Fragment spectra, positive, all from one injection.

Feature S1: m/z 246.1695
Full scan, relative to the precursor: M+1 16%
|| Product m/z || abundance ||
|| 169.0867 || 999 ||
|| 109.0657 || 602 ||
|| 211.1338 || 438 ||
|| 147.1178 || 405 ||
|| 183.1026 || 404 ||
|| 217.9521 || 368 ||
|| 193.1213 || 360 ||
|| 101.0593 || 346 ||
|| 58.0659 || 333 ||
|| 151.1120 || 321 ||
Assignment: Assigned ions: 211.1338 C12H19O3+, 183.1026 C10H15O3+, 169.0867 C9H13O3+, 147.1178 C11H15+, 109.0657 C7H9O+, 101.0593 C5H9O2+. Ion formula C12H24NO4+; adduct and structure open. Estimated probability 0.99. Observed at 8.0 min. Energy setting: 30.

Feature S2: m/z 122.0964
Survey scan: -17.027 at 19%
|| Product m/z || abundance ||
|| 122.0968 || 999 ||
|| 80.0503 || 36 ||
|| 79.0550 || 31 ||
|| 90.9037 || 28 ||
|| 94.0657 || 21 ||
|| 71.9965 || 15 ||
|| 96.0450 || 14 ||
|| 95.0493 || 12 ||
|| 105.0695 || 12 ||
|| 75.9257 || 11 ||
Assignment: Ion formula C8H12N+; adduct and structure open. Estimated probability 0.95. Observed at 8.0 min. Energy setting: 30.
Structure candidates for C8H11N [M+H]+, most likely first: 2,4,6-Trimethylpyridine, Cc1cc(C)nc(C)c1 (0.42); none of these (0.58)

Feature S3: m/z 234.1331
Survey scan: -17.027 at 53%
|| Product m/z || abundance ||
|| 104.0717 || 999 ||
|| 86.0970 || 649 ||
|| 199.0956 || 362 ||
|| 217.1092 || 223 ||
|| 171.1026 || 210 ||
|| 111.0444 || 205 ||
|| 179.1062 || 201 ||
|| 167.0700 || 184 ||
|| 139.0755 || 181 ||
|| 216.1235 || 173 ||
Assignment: Ion formula C10H20NO5+; adduct and structure open. Estimated probability 1.00. Observed at 8.1 min. Energy setting: 30.

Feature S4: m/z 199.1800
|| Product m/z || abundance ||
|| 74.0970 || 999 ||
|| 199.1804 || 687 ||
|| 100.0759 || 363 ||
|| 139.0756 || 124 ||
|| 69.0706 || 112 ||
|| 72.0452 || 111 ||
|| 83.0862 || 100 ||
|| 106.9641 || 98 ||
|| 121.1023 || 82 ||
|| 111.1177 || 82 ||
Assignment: Ion C11H23N2O+, likely [M+H]+ of C11H22N2O; structure open. Likely class: Organic carbonic acids and derivatives. Estimated probability 0.90. Observed at 8.1 min. Energy setting: 30.
Structure candidates for C11H22N2O [M+H]+, most likely first: 3-cyclohexyl-1,1-diethylurea, CCN(CC)C(=O)NC1CCCCC1 (0.42); 3-(cyclopentylmethyl)-1,1-diethylurea, CCN(CC)C(=O)NCC1CCCC1 (0.06); none of these (0.52)

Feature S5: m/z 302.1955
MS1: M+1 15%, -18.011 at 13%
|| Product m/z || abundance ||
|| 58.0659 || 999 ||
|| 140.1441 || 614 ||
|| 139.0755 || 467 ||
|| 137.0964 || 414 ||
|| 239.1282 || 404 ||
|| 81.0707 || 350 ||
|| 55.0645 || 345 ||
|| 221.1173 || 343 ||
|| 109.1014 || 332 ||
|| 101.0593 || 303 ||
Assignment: Ion formula C15H28NO5+; adduct and structure open. Estimated probability 0.93. Observed at 8.2 min. Energy setting: 30.

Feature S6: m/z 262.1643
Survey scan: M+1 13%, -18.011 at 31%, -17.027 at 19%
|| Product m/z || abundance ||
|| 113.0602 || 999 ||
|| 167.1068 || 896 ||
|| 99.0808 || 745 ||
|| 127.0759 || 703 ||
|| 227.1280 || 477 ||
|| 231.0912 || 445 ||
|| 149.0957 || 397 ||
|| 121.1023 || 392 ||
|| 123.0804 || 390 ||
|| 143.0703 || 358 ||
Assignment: Ion formula C12H24NO5+; adduct and structure open. Estimated probability 1.00. Observed at 8.2 min. Energy setting: 30.

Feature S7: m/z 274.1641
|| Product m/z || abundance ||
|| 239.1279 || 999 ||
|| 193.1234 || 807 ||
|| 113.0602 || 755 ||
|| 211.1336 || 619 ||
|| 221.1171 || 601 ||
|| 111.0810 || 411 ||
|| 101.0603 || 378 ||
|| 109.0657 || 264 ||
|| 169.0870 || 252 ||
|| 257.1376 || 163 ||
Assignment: Main product ions: 239.1279 C13H19O4+, 193.1234 C12H17O2+, 113.0602 C6H9O2+. Ion formula C13H24NO5+; adduct and structure open. Estimated probability 1.00. Observed at 8.2 min. Energy setting: 30.

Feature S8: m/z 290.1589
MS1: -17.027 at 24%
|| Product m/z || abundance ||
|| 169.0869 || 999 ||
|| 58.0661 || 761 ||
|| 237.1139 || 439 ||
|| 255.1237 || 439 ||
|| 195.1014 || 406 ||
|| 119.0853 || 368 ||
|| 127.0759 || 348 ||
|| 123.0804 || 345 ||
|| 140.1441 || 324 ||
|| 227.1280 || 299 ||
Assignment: Assigned ions: 237.1139 C13H17O4+, 169.0869 C9H13O3+. Ion formula C13H24NO6+; adduct and structure open. Estimated probability 0.99. Observed at 8.2 min. Energy setting: 30.

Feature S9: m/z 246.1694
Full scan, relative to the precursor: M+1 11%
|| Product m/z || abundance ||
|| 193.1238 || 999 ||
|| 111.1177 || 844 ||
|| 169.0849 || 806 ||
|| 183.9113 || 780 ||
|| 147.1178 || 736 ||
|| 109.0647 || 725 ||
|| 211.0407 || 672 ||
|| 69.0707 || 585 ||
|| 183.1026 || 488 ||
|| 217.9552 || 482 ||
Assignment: Fragments: 193.1238 C12H17O2+, 147.1178 C11H15+, 111.1177 C8H15+, 109.0647 C7H9O+. Ion formula C12H24NO4+; adduct and structure open. Estimated probability 0.97. Observed at 8.2 min. Energy setting: 30.

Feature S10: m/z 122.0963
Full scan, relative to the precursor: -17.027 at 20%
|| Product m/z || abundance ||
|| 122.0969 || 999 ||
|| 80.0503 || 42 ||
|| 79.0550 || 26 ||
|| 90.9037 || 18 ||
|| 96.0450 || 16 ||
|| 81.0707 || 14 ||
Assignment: Ion formula C8H12N+; adduct and structure open. Estimated probability 0.95. Observed at 8.3 min. Energy setting: 30.

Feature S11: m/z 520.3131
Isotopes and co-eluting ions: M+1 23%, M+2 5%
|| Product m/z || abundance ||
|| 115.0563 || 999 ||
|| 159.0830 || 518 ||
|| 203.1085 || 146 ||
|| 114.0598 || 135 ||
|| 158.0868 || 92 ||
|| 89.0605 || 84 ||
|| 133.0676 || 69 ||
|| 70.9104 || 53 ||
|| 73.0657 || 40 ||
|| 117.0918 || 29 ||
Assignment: Unassigned. Observed at 8.3 min. Energy setting: 30.

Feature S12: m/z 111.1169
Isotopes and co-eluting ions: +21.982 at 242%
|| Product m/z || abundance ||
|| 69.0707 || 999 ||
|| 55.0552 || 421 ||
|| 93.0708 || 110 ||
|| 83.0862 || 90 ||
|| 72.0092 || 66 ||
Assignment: Ion formula C8H15+; adduct and structure open. Estimated probability 1.00. Observed at 8.3 min. Energy setting: 30.

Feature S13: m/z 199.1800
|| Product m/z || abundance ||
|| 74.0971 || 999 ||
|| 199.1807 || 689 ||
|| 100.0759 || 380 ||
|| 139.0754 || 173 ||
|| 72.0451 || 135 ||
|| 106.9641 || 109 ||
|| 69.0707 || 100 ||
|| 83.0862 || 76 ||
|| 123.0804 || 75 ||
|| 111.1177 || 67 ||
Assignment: Ion C11H23N2O+, likely [M+H]+ of C11H22N2O; structure open. Likely class: Organic carbonic acids and derivatives. Estimated probability 0.92. Observed at 8.3 min. Energy setting: 30.
Structure candidates for C11H22N2O [M+H]+, most likely first: 3-cyclohexyl-1,1-diethylurea, CCN(CC)C(=O)NC1CCCCC1 (0.16); none of these (0.84)

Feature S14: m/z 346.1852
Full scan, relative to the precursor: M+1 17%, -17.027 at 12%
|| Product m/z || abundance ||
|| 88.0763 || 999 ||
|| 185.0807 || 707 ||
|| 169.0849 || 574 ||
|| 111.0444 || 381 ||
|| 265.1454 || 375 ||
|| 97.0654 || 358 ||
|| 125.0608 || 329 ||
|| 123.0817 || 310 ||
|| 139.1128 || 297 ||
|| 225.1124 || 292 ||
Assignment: Ion formula C16H28NO7+; adduct and structure open. Estimated probability 0.98. Observed at 8.3 min. Energy setting: 30.

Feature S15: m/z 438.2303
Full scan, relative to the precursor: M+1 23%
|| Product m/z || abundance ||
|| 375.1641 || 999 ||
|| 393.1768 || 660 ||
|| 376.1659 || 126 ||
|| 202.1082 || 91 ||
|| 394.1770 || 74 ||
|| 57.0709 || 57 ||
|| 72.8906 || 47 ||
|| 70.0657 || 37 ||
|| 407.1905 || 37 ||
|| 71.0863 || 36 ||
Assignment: No confident match or formula. Observed at 8.4 min. Energy setting: 30.

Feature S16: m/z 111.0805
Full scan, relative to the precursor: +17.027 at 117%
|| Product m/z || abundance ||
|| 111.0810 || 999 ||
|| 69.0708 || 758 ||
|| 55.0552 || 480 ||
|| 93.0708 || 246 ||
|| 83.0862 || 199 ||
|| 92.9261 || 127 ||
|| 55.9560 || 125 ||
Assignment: Ion formula C7H11O+; adduct and structure open. May be an in-source fragment. Estimated probability 1.00. Observed at 8.4 min. Energy setting: 30.

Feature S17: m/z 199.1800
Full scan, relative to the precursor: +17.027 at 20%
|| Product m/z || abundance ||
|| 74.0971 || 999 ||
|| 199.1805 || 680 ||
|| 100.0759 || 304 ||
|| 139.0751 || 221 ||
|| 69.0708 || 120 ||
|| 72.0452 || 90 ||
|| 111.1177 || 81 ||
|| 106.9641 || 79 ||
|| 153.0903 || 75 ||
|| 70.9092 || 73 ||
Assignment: Fragments: 100.0759 C5H10NO+, 74.0971 C4H12N+. Ion C11H23N2O+, likely [M+H]+ of C11H22N2O; structure open. Likely class: Organic carbonic acids and derivatives. Estimated probability 0.90. Observed at 8.5 min. Energy setting: 30.
Structure candidates for C11H22N2O [M+H]+, most likely first: 3-cyclohexyl-1,1-diethylurea, CCN(CC)C(=O)NC1CCCCC1 (0.42); 3-(cyclopentylmethyl)-1,1-diethylurea, CCN(CC)C(=O)NCC1CCCC1 (0.06); none of these (0.52)

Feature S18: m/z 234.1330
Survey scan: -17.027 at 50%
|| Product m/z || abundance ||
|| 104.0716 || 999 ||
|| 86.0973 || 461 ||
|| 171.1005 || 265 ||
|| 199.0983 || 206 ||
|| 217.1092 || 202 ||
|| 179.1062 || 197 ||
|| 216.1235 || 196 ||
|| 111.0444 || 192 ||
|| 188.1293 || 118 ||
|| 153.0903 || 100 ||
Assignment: Assigned ions: 216.1235 C10H18NO4+, 188.1293 C9H18NO3+, 111.0444 C6H7O2+. Ion formula C10H20NO5+; adduct and structure open. Estimated probability 1.00. Observed at 8.5 min. Energy setting: 30.

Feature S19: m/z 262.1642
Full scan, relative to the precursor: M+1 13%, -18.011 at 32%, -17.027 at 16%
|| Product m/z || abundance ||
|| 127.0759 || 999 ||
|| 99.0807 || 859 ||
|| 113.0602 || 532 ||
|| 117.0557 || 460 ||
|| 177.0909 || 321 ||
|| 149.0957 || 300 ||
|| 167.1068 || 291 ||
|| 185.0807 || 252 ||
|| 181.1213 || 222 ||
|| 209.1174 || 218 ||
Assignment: Ion C12H24NO5+, likely [M+NH4]+ of C12H20O5; structure open. Estimated probability 0.93. Observed at 8.5 min. Energy setting: 30.

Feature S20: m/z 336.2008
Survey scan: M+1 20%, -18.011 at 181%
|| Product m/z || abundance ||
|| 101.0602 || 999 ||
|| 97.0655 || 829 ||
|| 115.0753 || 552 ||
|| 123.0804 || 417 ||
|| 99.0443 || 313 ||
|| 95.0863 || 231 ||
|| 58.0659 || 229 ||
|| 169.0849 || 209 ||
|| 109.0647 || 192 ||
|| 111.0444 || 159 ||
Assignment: Ion formula C15H30NO7+; adduct and structure open. Estimated probability 0.95. Observed at 8.5 min. Energy setting: 30.

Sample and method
Species: Homo sapiens
Instrument: Agilent 6545 QTOF
Material: breast cancer cells
Genotype: control (empty vector)
Extract: 80% methanol
Strain: MDA-MB-231
Sample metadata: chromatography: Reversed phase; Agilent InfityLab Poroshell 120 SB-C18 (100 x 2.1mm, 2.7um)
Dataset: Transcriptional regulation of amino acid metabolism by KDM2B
